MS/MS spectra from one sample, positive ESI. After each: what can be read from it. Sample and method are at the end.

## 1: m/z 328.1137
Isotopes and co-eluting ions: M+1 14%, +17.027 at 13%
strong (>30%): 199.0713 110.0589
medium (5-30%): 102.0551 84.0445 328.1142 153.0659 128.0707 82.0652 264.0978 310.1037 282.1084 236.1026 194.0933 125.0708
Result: Ion formula C13H18N3O7+; adduct and structure open. (p = 0.95). It comes off at 110 s. Collision energy 32.
Peak formulas, by exact mass: m/z 328.1142 precursor; m/z 310.1037 C13H16N3O6+ (H2O lost); m/z 282.1084 C12H16N3O5+ (CH2O2 lost); m/z 264.0978 C12H14N3O4+ (CH2O2 + H2O lost); m/z 236.1026 C11H14N3O3+ (C2H4O4 lost); m/z 199.0713 C8H11N2O4+; m/z 194.0933 C9H12N3O2+; m/z 153.0659 C7H9N2O2+; m/z 128.0707 C6H10NO2+; m/z 125.0708 C6H9N2O+; m/z 102.0551 C4H8NO2+; m/z 84.0445 C4H6NO+; m/z 82.0652 C5H8N+

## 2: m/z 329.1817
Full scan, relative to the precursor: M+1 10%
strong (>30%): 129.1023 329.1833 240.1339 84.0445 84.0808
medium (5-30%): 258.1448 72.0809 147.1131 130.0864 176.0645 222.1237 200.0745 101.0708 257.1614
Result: Ion formula C14H25N4O5+; adduct and structure open. (p = 0.96). It comes off at 112 s. Collision energy 32.
Peak formulas, by exact mass: m/z 329.1833 precursor; m/z 258.1448 C11H20N3O4+ (C3H5NO lost); m/z 257.1614 C11H21N4O3+ (C3H4O2 lost); m/z 240.1339 C11H18N3O3+ (C3H7NO2 lost); m/z 222.1237 C11H16N3O2+; m/z 147.1131 C6H15N2O2+; m/z 130.0864 C6H12NO2+; m/z 129.1023 C6H13N2O+; m/z 101.0708 C4H9N2O+; m/z 84.0808 C5H10N+; m/z 84.0445 C4H6NO+; m/z 72.0809 C4H10N+

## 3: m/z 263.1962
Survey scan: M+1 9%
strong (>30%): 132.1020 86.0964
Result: Ion formula C12H27N2O4+; adduct and structure open. Likely class: Carboxylic acids and derivatives. (p = 1.00). It comes off at 113 s. Collision energy 32.
Peak formulas, by exact mass: m/z 132.1020 C6H14NO2+; m/z 86.0964 C5H12N+

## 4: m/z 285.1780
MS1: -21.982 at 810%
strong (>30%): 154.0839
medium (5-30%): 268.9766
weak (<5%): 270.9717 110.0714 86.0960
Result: Ion formula C12H26N2NaO4+; adduct and structure open. Likely class: Carboxylic acids and derivatives. (p = 0.98). It comes off at 115 s. Collision energy 32.
Peak formulas, by exact mass: m/z 154.0839 C6H13NNaO2+

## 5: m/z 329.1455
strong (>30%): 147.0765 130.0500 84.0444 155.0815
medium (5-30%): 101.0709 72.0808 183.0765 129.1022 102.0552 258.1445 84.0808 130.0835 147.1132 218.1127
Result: Ion formula C13H21N4O6+; adduct and structure open. Likely class: Polypeptides. (p = 1.00). It comes off at 122 s. Collision energy 32.
Chance of each structure: CC(NC(=O)C1CCC(=O)N1)C(=O)NC(CCC(N)=O)C(=O)O as [M+H]+ (in silico): 0.08; Glu-Ala-Gln, CC(NC(=O)C(N)CCC(=O)O)C(=O)NC(CCC(N)=O)C(=O)O as [M+H-H2O]+: 0.07; something else: 0.85
Peak formulas, by exact mass: m/z 258.1445 C11H20N3O4+ (C2HNO2 lost); m/z 218.1127 C8H16N3O4+; m/z 183.0765 C8H11N2O3+; m/z 155.0815 C7H11N2O2+; m/z 147.1132 C6H15N2O2+; m/z 147.0765 C5H11N2O3+; m/z 130.0500 C5H8NO3+; m/z 129.1022 C6H13N2O+; m/z 102.0552 C4H8NO2+; m/z 101.0709 C4H9N2O+; m/z 84.0808 C5H10N+; m/z 84.0444 C4H6NO+; m/z 72.0808 C4H10N+

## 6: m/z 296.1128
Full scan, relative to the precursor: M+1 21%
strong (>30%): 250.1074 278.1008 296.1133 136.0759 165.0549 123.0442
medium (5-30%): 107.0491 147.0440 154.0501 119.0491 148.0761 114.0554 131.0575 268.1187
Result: Ion formula C14H18NO6+; adduct and structure open. Likely class: Carboxylic acids and derivatives. (p = 0.99). It comes off at 123 s. Collision energy 32.
Peak formulas, by exact mass: m/z 296.1133 precursor; m/z 268.1187 C13H18NO5+ (CO lost); m/z 250.1074 C13H16NO4+ (CH2O2 lost); m/z 165.0549 C9H9O3+; m/z 154.0501 C7H8NO3+; m/z 148.0761 C9H10NO+; m/z 147.0440 C9H7O2+; m/z 136.0759 C8H10NO+; m/z 123.0442 C7H7O2+; m/z 119.0491 C8H7O+; m/z 114.0554 C5H8NO2+; m/z 107.0491 C7H7O+

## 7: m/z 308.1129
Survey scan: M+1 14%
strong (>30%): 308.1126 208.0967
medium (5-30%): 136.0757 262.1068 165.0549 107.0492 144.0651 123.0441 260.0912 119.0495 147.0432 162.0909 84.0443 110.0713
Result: Ion formula C15H18NO6+; adduct and structure open. Likely class: Carboxylic acids and derivatives. (p = 0.98). It comes off at 123 s. Collision energy 32.
Peak formulas, by exact mass: m/z 308.1126 precursor; m/z 262.1068 C14H16NO4+ (CH2O2 lost); m/z 260.0912 C14H14NO4+ (CH4O2 lost); m/z 208.0967 C11H14NO3+; m/z 165.0549 C9H9O3+; m/z 162.0909 C10H12NO+; m/z 147.0432 C9H7O2+; m/z 144.0651 C6H10NO3+; m/z 136.0757 C8H10NO+; m/z 123.0441 C7H7O2+; m/z 119.0495 C8H7O+; m/z 107.0492 C7H7O+; m/z 84.0443 C4H6NO+

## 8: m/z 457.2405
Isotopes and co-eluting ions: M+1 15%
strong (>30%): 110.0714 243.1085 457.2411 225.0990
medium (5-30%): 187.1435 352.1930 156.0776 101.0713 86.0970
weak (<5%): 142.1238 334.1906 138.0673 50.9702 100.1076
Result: Ion C19H33N6O7+, likely [M+H]+ of C19H32N6O7; structure open. Likely class: Polypeptides. (p = 1.00). It comes off at 124 s. Collision energy 32.
Chance of each structure for C19H32N6O7 [M+H]+: CCC(C)C(NC(=O)C(N)C(C)O)C(=O)NC(Cc1cnc[nH]1)C(=O)NC(CO)C(=O)O (in silico): 0.09; CC(C)CC(NC(=O)C(N)C(C)O)C(=O)NC(Cc1cnc[nH]1)C(=O)NC(CO)C(=O)O (in silico): 0.05; something else: 0.86
Peak formulas, by exact mass: m/z 457.2411 precursor; m/z 243.1085 C9H15N4O4+; m/z 225.0990 C9H13N4O3+; m/z 187.1435 C9H19N2O2+; m/z 156.0776 C6H10N3O2+; m/z 110.0714 C5H8N3+; m/z 101.0713 C4H9N2O+; m/z 86.0970 C5H12N+

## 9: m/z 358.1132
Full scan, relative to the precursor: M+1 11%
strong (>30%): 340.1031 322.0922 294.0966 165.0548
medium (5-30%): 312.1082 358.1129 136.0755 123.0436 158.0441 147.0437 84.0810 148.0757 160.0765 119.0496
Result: Ion C15H20NO9+, likely [M+H]+ of C15H19NO9; structure open. Likely class: Carboxylic acids and derivatives. (p = 0.97). It comes off at 125 s. Collision energy 32.
Chance of each structure for C15H19NO9 [M+H]+: O=C(O)C(Cc1ccc(O)cc1)NC(=O)C1OC(O)C(O)C(O)C1O (in silico): 0.16; something else: 0.84
Peak formulas, by exact mass: m/z 358.1129 precursor; m/z 340.1031 C15H18NO8+ (H2O lost); m/z 322.0922 C15H16NO7+ (2 H2O lost); m/z 312.1082 C14H18NO7+ (CH2O2 lost); m/z 294.0966 C14H16NO6+ (CH2O2 + H2O lost); m/z 165.0548 C9H9O3+; m/z 160.0765 C10H10NO+; m/z 158.0441 C6H8NO4+; m/z 148.0757 C9H10NO+; m/z 147.0437 C9H7O2+; m/z 136.0755 C8H10NO+; m/z 123.0436 C7H7O2+; m/z 119.0496 C8H7O+; m/z 84.0810 C5H10N+

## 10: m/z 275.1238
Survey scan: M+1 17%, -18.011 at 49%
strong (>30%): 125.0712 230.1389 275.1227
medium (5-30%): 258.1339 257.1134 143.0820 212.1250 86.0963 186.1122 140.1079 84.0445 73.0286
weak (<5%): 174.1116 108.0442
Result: Ion C11H19N2O6+, likely [M+H]+ of C11H18N2O6; structure open. (p = 0.92). It comes off at 127 s. Collision energy 32.
Peak formulas, by exact mass: m/z 275.1227 precursor; m/z 257.1134 C11H17N2O5+ (H2O lost); m/z 186.1122 C9H16NO3+ (C2H3NO3 lost); m/z 174.1116 C8H16NO3+; m/z 143.0820 C6H11N2O2+; m/z 140.1079 C8H14NO+; m/z 125.0712 C6H9N2O+; m/z 108.0442 C6H6NO+; m/z 86.0963 C5H12N+; m/z 84.0445 C4H6NO+; m/z 73.0286 C3H5O2+

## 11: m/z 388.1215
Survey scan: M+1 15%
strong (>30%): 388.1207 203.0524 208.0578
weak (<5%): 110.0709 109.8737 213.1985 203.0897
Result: Ion C14H23NNaO10+, likely [M+Na]+ of C14H23NO10; structure open. Likely class: Organooxygen compounds. (p = 0.95). It comes off at 130 s. Collision energy 32.
Peak formulas, by exact mass: m/z 388.1207 precursor; m/z 208.0578 C8H11NNaO4+; m/z 203.0524 C6H12NaO6+

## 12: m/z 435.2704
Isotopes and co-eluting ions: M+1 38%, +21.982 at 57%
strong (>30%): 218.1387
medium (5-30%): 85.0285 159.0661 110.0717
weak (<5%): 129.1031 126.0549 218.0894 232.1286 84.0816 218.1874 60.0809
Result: Ion formula C20H39N2O8+; adduct and structure open. Likely class: Fatty Acyls. (p = 0.98). It comes off at 130 s. Collision energy 32.
Peak formulas, by exact mass: m/z 218.1387 C10H20NO4+; m/z 159.0661 C7H11O4+; m/z 129.1031 C6H13N2O+; m/z 126.0549 C6H8NO2+; m/z 85.0285 C4H5O2+

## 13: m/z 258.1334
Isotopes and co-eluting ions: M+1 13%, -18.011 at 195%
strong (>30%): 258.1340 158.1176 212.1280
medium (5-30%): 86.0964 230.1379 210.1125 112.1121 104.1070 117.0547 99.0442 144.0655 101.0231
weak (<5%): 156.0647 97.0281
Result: Ion formula C12H20NO5+; adduct and structure open. (p = 0.96). It comes off at 131 s. Collision energy 32.
Peak formulas, by exact mass: m/z 258.1340 precursor; m/z 230.1379 C11H20NO4+ (CO lost); m/z 212.1280 C11H18NO3+ (CH2O2 lost); m/z 210.1125 C11H16NO3+ (CH4O2 lost); m/z 158.1176 C8H16NO2+; m/z 156.0647 C7H10NO3+; m/z 144.0655 C6H10NO3+; m/z 117.0547 C5H9O3+; m/z 112.1121 C7H14N+; m/z 104.1070 C5H14NO+; m/z 101.0231 C4H5O3+; m/z 99.0442 C5H7O2+; m/z 97.0281 C5H5O2+; m/z 86.0964 C5H12N+

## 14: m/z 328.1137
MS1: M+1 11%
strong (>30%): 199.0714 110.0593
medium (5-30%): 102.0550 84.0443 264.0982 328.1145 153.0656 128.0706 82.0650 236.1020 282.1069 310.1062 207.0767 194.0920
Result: Ion formula C13H18N3O7+; adduct and structure open. (p = 0.95). It comes off at 131 s. Collision energy 32.
Peak formulas, by exact mass: m/z 328.1145 precursor; m/z 264.0982 C12H14N3O4+ (CH2O2 + H2O lost); m/z 207.0767 C10H11N2O3+; m/z 199.0714 C8H11N2O4+; m/z 194.0920 C9H12N3O2+; m/z 153.0656 C7H9N2O2+; m/z 128.0706 C6H10NO2+; m/z 110.0593 C6H8NO+; m/z 102.0550 C4H8NO2+; m/z 84.0443 C4H6NO+; m/z 82.0650 C5H8N+

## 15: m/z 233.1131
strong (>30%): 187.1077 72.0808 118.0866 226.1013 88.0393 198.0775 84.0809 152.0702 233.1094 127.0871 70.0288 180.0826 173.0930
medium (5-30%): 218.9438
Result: Ion formula C9H17N2O5+; adduct and structure open. Likely class: Carboxylic acids and derivatives. (p = 0.99). It comes off at 136 s. Collision energy 32.
Chance of each structure for C9H16N2O5 [M+H]+: Aspartyl-Valine, CC(C)C(NC(=O)C(N)CC(=O)O)C(=O)O: 0.09; 2-[[(2S)-2-amino-3-carboxypropanoyl]amino]pentanoic acid, CCCC(NC(=O)C(N)CC(=O)O)C(=O)O (in silico): 0.05; something else: 0.86
Peak formulas, by exact mass: m/z 187.1077 C8H15N2O3+ (CH2O2 lost); m/z 173.0930 C7H13N2O3+ (C2H4O2 lost); m/z 152.0702 C8H10NO2+ (CH7NO3 lost); m/z 127.0871 C6H11N2O+; m/z 118.0866 C5H12NO2+; m/z 88.0393 C3H6NO2+; m/z 84.0809 C5H10N+; m/z 72.0808 C4H10N+; m/z 70.0288 C3H4NO+

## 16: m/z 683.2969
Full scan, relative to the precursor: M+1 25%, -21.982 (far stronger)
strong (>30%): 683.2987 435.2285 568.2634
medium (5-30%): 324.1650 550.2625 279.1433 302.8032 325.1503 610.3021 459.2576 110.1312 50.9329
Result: Ion C26H44N8NaO12+, likely [M+Na]+ of C26H44N8O12; structure open. Likely class: Carboxylic acids and derivatives. (p = 0.93). It comes off at 136 s. Collision energy 32.
Peak formulas, by exact mass: m/z 683.2987 precursor; m/z 568.2634 C25H38N5O10+

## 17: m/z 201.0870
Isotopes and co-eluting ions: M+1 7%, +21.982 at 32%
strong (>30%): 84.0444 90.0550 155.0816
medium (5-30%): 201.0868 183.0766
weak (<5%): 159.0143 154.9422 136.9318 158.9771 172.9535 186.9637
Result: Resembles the [M+H]+ spectrum of Pyroglutamylglycine (O=C(O)CNC(=O)C1CCC(=O)N1, m/z 187.0713); the precursor differs by +CH2. Formula C8H12N2O4, [M+H]+. Treat the relationship as a lead only. It comes off at 137 s. Collision energy 32.
Peak formulas, by exact mass: m/z 201.0868 precursor; m/z 183.0766 C8H11N2O3+ (H2O lost); m/z 155.0816 C7H11N2O2+ (CH2O2 lost); m/z 90.0550 C3H8NO2+; m/z 84.0444 C4H6NO+

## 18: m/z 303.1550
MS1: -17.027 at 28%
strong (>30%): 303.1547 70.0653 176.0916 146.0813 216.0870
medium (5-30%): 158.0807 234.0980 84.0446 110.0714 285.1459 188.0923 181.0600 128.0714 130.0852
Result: Ion C13H23N2O6+; neutral C13H22N2O6, RDBE 4; structure open. It comes off at 139 s. Collision energy 32.
Peak formulas, by exact mass: m/z 303.1547 precursor; m/z 234.0980 C9H16NO6+ (C4H7N lost); m/z 216.0870 C9H14NO5+ (C4H9NO lost); m/z 188.0923 C8H14NO4+; m/z 176.0916 C7H14NO4+; m/z 158.0807 C7H12NO3+; m/z 146.0813 C6H12NO3+; m/z 128.0714 C6H10NO2+; m/z 84.0446 C4H6NO+; m/z 70.0653 C4H8N+

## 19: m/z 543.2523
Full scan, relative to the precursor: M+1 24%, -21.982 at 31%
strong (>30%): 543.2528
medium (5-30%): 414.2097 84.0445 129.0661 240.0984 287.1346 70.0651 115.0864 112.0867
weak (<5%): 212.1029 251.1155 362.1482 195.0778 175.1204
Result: Ion C21H35N8O9+, likely [M+H]+ of C21H34N8O9; structure open. Likely class: Polypeptides. (p = 0.99). It comes off at 139 s. Collision energy 32.
Chance of each structure for C21H34N8O9 [M+H]+: N=C(N)NCCCC(NC(=O)C(CCC(N)=O)NC(=O)C1CCC(=O)N1)C(=O)NC(CCC(=O)O)C(=O)O (in silico): 0.22; something else: 0.78
Peak formulas, by exact mass: m/z 543.2528 precursor; m/z 414.2097 C16H28N7O6+; m/z 251.1155 C13H17NO4+•; m/z 212.1029 C9H14N3O3+; m/z 129.0661 C5H9N2O2+; m/z 115.0864 C5H11N2O+; m/z 112.0867 C5H10N3+; m/z 84.0445 C4H6NO+; m/z 70.0651 C4H8N+

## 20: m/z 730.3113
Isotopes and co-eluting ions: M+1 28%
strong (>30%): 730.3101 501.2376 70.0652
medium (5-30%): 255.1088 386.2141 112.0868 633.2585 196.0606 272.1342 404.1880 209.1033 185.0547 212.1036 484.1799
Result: Ion C27H44N11O13+, likely [M+H]+ of C27H43N11O13; structure open. Likely class: Peptidomimetics. (p = 0.97). It comes off at 145 s. Collision energy 32.
Chance of each structure for C27H43N11O13 [M+H]+: N=C(N)NCCCC(NC(=O)C(CC(=O)O)NC(=O)C(CC(=O)O)NC(=O)C(N)CC(N)=O)C(=O)NC(CC(N)=O)C(=O)N1CCCC1C(=O)O (in silico): 0.11; something else: 0.89
Peak formulas, by exact mass: m/z 730.3101 precursor; m/z 633.2585 C22H37N10O12+ (C5H7NO lost); m/z 272.1342 C9H22NO8+; m/z 255.1088 C10H15N4O4+; m/z 212.1036 C9H14N3O3+; m/z 209.1033 C9H13N4O2+; m/z 196.0606 C9H10NO4+; m/z 185.0547 C5H7N5O3+•; m/z 112.0868 C5H10N3+; m/z 70.0652 C4H8N+

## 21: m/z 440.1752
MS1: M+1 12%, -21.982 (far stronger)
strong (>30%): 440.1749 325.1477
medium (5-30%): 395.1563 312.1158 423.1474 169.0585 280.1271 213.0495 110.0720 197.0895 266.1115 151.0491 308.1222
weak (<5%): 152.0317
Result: Ion C16H27N5NaO8+, likely [M+Na]+ of C16H27N5O8; structure open. (p = 0.98). It comes off at 146 s. Collision energy 32.
Peak formulas, by exact mass: m/z 440.1749 precursor; m/z 423.1474 C16H24N4NaO8+ (NH3 lost); m/z 325.1477 C12H22N4NaO5+; m/z 308.1222 C12H19N3NaO5+; m/z 280.1271 C11H19N3NaO4+; m/z 266.1115 C10H17N3NaO4+; m/z 213.0495 C6H7N5O4+•; m/z 197.0895 C7H14N2NaO3+; m/z 169.0585 C5H10N2NaO3+; m/z 152.0317 C5H7NNaO3+; m/z 151.0491 C5H5N5O+•; m/z 110.0720 C5H8N3+

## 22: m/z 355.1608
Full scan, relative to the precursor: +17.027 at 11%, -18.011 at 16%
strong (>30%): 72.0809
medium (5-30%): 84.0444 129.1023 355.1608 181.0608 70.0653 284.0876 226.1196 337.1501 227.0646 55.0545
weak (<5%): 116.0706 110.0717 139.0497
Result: Ion formula C15H23N4O6+; adduct and structure open. (p = 0.98). It comes off at 147 s. Collision energy 32.
Peak formulas, by exact mass: m/z 355.1608 precursor; m/z 337.1501 C15H21N4O5+ (H2O lost); m/z 284.0876 C11H14N3O6+ (C4H9N lost); m/z 226.1196 C10H16N3O3+; m/z 181.0608 C8H9N2O3+; m/z 139.0497 C6H7N2O2+; m/z 129.1023 C6H13N2O+; m/z 116.0706 C5H10NO2+; m/z 110.0717 C5H8N3+; m/z 84.0444 C4H6NO+; m/z 72.0809 C4H10N+; m/z 70.0653 C4H8N+; m/z 55.0545 C4H7+

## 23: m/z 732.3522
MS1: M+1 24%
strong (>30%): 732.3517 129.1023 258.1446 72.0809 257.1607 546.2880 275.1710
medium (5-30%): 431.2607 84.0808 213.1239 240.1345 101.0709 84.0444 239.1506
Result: Ion C29H50N9O13+, likely [M+H]+ of C29H49N9O13; structure open. (p = 0.96). It comes off at 147 s. Collision energy 32.
Peak formulas, by exact mass: m/z 732.3517 precursor; m/z 275.1710 C11H23N4O4+; m/z 258.1446 C11H20N3O4+; m/z 257.1607 C11H21N4O3+; m/z 240.1345 C11H18N3O3+; m/z 239.1506 C11H19N4O2+; m/z 213.1239 C10H17N2O3+; m/z 129.1023 C6H13N2O+; m/z 101.0709 C4H9N2O+; m/z 84.0808 C5H10N+; m/z 84.0444 C4H6NO+; m/z 72.0809 C4H10N+

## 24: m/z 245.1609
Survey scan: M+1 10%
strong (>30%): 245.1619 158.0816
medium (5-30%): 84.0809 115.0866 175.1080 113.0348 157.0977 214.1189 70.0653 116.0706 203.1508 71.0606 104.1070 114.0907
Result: Ion C10H21N4O3+, likely [M+H]+ of C10H20N4O3; structure open. Likely class: Carboxylic acids and derivatives. (p = 0.95). It comes off at 147 s. Collision energy 32.
Chance of each structure for C10H20N4O3 [M+H]+: CN=C(NC)NCCCC(NC(C)=O)C(=O)O (in silico): 0.23; something else: 0.77
Peak formulas, by exact mass: m/z 245.1619 precursor; m/z 214.1189 C9H16N3O3+ (CH5N lost); m/z 203.1508 C8H19N4O2+ (C2H2O lost); m/z 175.1080 C7H15N2O3+ (C3H6N2 lost); m/z 158.0816 C7H12NO3+ (C3H9N3 lost); m/z 157.0977 C7H13N2O2+ (C3H8N2O lost); m/z 116.0706 C5H10NO2+; m/z 115.0866 C5H11N2O+; m/z 114.0907 C6H12NO+; m/z 113.0348 C4H5N2O2+; m/z 104.1070 C5H14NO+; m/z 84.0809 C5H10N+; m/z 71.0606 C3H7N2+; m/z 70.0653 C4H8N+

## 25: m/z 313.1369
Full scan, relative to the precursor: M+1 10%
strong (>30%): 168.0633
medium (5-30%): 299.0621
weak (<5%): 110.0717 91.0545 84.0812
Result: Ion formula C12H22N2NaO6+; adduct and structure open. (p = 0.98). It comes off at 153 s. Collision energy 32.
Peak formulas, by exact mass: m/z 168.0633 C6H11NNaO3+

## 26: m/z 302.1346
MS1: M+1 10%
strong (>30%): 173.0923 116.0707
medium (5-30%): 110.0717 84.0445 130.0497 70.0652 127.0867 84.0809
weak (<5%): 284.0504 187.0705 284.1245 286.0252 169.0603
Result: Ion C12H20N3O6+, likely [M+H]+ of C12H19N3O6; structure open. Likely class: Carboxylic acids and derivatives. (p = 1.00). It comes off at 153 s. Collision energy 32.
Chance of each structure for C12H19N3O6 [M+H]+: NC(CCC(=O)NCC(=O)N1CCCC1C(=O)O)C(=O)O (in silico): 0.22; something else: 0.78
Peak formulas, by exact mass: m/z 187.0705 C7H11N2O4+; m/z 173.0923 C7H13N2O3+; m/z 130.0497 C5H8NO3+; m/z 127.0867 C6H11N2O+; m/z 116.0707 C5H10NO2+; m/z 110.0717 C5H8N3+; m/z 84.0809 C5H10N+; m/z 84.0445 C4H6NO+; m/z 70.0652 C4H8N+

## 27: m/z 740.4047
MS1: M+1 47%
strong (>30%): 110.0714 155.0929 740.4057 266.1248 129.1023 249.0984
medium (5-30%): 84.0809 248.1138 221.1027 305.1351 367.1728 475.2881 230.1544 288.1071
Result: Ion C31H54N11O10+, likely [M+H]+ of C31H53N11O10; structure open. Likely class: Polypeptides. (p = 0.93). It comes off at 155 s. Collision energy 32.
Peak formulas, by exact mass: m/z 740.4057 precursor; m/z 288.1071 C12H18NO7+; m/z 266.1248 C11H16N5O3+; m/z 249.0984 C11H13N4O3+; m/z 230.1544 C15H20NO+; m/z 155.0929 C6H11N4O+; m/z 129.1023 C6H13N2O+; m/z 110.0714 C5H8N3+; m/z 84.0809 C5H10N+

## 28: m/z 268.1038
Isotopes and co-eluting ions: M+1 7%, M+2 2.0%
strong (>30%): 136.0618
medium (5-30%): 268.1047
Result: Ion formula C10H14N5O4+; adduct and structure open. (p = 0.96). It comes off at 159 s. Collision energy 32.
Chance of each structure for C10H13N5O4 [M+H]+: 2-(hydroxymethyl)-5-(2-imino-1H-purin-9-yl)oxolane-3,4-diol, N=c1nc2c(c[nH]1)ncn2C1OC(CO)C(O)C1O: 0.14; Adenosine, Nc1ncnc2c1ncn2C1OC(CO)C(O)C1O: 0.07; 2-(6-aminopurin-9-yl)-5-methoxyoxolane-3,4-diol, COC1OC(n2cnc3c(N)ncnc32)C(O)C1O: 0.06; something else: 0.73
Peak formulas, by exact mass: m/z 268.1047 precursor; m/z 136.0618 C5H6N5+

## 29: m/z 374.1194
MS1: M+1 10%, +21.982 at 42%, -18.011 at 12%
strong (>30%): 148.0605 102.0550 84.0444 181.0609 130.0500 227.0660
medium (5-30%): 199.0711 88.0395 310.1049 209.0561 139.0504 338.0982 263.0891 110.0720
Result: Ion C14H20N3O9+, likely [M+H]+ of C14H19N3O9; structure open. (p = 0.90). It comes off at 159 s. Collision energy 32.
Chance of each structure: O=C(O)CCC(NC(=O)C(CC(=O)O)NC(=O)C1CCC(=O)N1)C(=O)O as [M+H]+ (in silico): 0.13; Glu-Asp-Glu, NC(CCC(=O)O)C(=O)NC(CC(=O)O)C(=O)NC(CCC(=O)O)C(=O)O as [M+H-H2O]+: 0.07; something else: 0.80
Peak formulas, by exact mass: m/z 338.0982 C14H16N3O7+ (2 H2O lost); m/z 227.0660 C9H11N2O5+; m/z 209.0561 C9H9N2O4+; m/z 199.0711 C8H11N2O4+; m/z 181.0609 C8H9N2O3+; m/z 148.0605 C5H10NO4+; m/z 139.0504 C6H7N2O2+; m/z 130.0500 C5H8NO3+; m/z 110.0720 C5H8N3+; m/z 102.0550 C4H8NO2+; m/z 88.0395 C3H6NO2+; m/z 84.0444 C4H6NO+

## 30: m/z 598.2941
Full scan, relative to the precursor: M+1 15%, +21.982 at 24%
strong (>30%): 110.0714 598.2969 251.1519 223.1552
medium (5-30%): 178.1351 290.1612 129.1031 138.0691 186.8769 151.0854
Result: Ion formula C24H40N9O9+; adduct and structure open. Likely class: Polypeptides. (p = 1.00). It comes off at 159 s. Collision energy 32.
Peak formulas, by exact mass: m/z 598.2969 precursor; m/z 290.1612 C14H20N5O2+; m/z 251.1519 C14H21NO3+•; m/z 178.1351 C12H18O+•; m/z 129.1031 C6H13N2O+; m/z 110.0714 C5H8N3+

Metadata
Organism or sample type: Homo sapiens
Mass spectrometer: Thermo Q Exactive HF-X Orbitrap
Study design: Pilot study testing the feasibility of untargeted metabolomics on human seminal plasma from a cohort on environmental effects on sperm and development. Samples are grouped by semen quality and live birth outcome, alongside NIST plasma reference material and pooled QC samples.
Clinical group: normal semen quality
Birth outcome: Live birth
Material: seminal plasma
Sample: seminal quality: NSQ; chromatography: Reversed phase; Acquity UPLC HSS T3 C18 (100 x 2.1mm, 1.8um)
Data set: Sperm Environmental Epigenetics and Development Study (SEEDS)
